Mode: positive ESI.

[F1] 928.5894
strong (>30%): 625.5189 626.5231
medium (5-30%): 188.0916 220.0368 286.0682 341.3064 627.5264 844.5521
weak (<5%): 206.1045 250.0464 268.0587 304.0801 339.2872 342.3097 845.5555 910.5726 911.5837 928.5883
Likely formula C49H86NO13P ([M+H]+, ion C49H87NO13P+). Likely class: Glycerophospholipids. Retention time: 10.8 min.
Peak formulas, by exact mass: 188.0916 C8H14NO4+; 220.0368 C7H11NO5P+; 341.3064 C21H41O3+; 844.5521 C48H79NO9P+ (loss of CH8O4); 928.5883 C49H87NO13P+ precursor

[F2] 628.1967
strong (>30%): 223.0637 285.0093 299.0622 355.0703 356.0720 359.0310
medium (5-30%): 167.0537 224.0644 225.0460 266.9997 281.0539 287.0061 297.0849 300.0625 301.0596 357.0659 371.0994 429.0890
Unassigned. Retention time: 9.5 min.

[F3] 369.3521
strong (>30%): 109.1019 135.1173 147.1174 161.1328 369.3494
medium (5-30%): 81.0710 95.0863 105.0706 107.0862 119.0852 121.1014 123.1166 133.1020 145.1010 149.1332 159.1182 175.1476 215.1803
Ion formula C27H45+; adduct and structure open. Likely class: Steroids and steroid derivatives. Retention time: 11.0 min.
Peak formulas, by exact mass: 81.0710 C6H9+; 95.0863 C7H11+; 105.0706 C8H9+; 107.0862 C8H11+; 109.1019 C8H13+; 119.0852 C9H11+; 121.1014 C9H13+; 123.1166 C9H15+; 133.1020 C10H13+; 135.1173 C10H15+; 145.1010 C11H13+; 147.1174 C11H15+; 149.1332 C11H17+; 159.1182 C12H15+; 161.1328 C12H17+; 175.1476 C13H19+ (loss of C14H26); 215.1803 C16H23+ (loss of C11H22); 369.3494 C27H45+ precursor

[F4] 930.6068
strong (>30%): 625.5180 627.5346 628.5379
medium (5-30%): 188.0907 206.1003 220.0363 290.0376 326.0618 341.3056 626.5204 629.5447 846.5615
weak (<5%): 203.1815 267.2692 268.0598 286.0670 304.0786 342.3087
Ion formula C49H89NO13P+; adduct and structure open. Likely class: Glycerophospholipids. Retention time: 13.2 min.
Peak formulas, by exact mass: 267.2692 C18H35O+; 341.3056 C21H41O3+; 625.5180 C34H74O7P+; 627.5346 C41H71O4+

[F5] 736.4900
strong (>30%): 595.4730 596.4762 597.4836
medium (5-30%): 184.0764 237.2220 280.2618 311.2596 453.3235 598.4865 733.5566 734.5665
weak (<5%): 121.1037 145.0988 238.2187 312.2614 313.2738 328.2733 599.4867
Ion formula C41H71NO8P+; adduct and structure open. Likely class: Glycerophospholipids. Retention time: 10.3 min.
Peak formulas, by exact mass: 184.0764 C12H10NO+; 237.2220 C16H29O+; 311.2596 C19H35O3+; 595.4730 C39H63O4+ (loss of C2H8NO4P)

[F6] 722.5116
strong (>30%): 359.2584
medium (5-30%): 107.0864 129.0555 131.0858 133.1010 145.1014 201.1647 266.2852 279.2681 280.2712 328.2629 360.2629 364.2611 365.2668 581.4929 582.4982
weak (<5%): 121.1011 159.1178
Likely formula C41H72NO7P ([M+H]+, ion C41H73NO7P+). Likely class: Glycerophospholipids. Retention time: 13.1 min.
Peak formulas, by exact mass: 107.0864 C8H11+; 121.1011 C9H13+; 129.0555 C6H9O3+; 131.0858 C10H11+; 133.1010 C10H13+; 145.1014 C11H13+; 159.1178 C12H15+; 201.1647 C15H21+; 266.2852 C18H36N+; 279.2681 C19H35O+; 359.2584 C23H35O3+; 364.2611 C18H39NO4P+

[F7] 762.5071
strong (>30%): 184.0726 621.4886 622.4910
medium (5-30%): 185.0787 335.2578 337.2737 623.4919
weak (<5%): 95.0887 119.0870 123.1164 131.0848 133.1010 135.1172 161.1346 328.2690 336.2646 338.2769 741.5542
Ion formula C43H73NO8P+; adduct and structure open. Likely class: Glycerophospholipids. Retention time: 10.0 min.
Peak formulas, by exact mass: 123.1164 C9H15+; 133.1010 C10H13+; 135.1172 C10H15+; 184.0726 C9H12O4+•; 335.2578 C21H35O3+; 337.2737 C21H37O3+; 621.4886 C41H65O4+ (loss of C2H8NO4P)

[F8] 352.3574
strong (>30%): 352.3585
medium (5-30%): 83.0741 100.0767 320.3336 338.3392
Ion formula C23H46NO+; adduct and structure open. Retention time: 9.9 min.
Peak formulas, by exact mass: 100.0767 C5H10NO+; 352.3585 C23H46NO+ precursor

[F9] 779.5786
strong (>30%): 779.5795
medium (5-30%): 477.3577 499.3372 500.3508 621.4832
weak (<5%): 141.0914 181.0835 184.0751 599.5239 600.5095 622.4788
Not annotated. Retention time: 12.2 min.

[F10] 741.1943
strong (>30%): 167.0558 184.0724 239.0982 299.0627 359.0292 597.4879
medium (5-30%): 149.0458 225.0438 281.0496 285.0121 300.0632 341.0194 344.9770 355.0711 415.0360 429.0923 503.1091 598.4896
Not annotated. Retention time: 10.5 min.

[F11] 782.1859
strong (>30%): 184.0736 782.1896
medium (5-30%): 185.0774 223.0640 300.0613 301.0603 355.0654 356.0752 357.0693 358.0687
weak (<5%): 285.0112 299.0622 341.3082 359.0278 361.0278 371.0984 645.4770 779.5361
Unassigned. Retention time: 10.5 min.

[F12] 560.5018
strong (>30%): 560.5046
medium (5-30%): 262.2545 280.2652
Ion formula C36H66NO3+; adduct and structure open. This ion alone may not settle the call. Retention time: 11.4 min.
Peak formulas, by exact mass: 262.2545 C18H32N+; 280.2652 C18H34NO+; 560.5046 C36H66NO3+ precursor

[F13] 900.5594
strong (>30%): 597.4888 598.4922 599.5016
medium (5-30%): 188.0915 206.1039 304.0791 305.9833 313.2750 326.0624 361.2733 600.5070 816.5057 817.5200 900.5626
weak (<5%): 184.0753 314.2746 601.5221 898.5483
Likely formula C47H82NO13P ([M+H]+, ion C47H83NO13P+). Likely class: Glycerophospholipids. Retention time: 10.1 min.
Peak formulas, by exact mass: 184.0753 C12H10NO+; 188.0915 C8H14NO4+; 304.0791 C8H19NO9P+; 313.2750 C19H37O3+; 361.2733 C23H37O3+; 601.5221 C39H69O4+; 816.5057 C42H75NO12P+ (loss of C5H8O); 900.5626 C47H83NO13P+ precursor

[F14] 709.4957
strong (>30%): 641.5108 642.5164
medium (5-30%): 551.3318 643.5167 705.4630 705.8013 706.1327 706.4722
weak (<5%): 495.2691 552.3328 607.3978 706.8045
Unassigned. Retention time: 12.0 min.

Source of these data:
Source given for the study: food metagenome
Mass spectrometer: maXis
Run details: setting: solid material, frozen; material: Elk; extract: ethanol-water (19:1); method: C18 reverse phase UHPLC, ESI positive, Bruker maXis impact HD
Dataset: GFOP - Food - Beverage - Data set 1
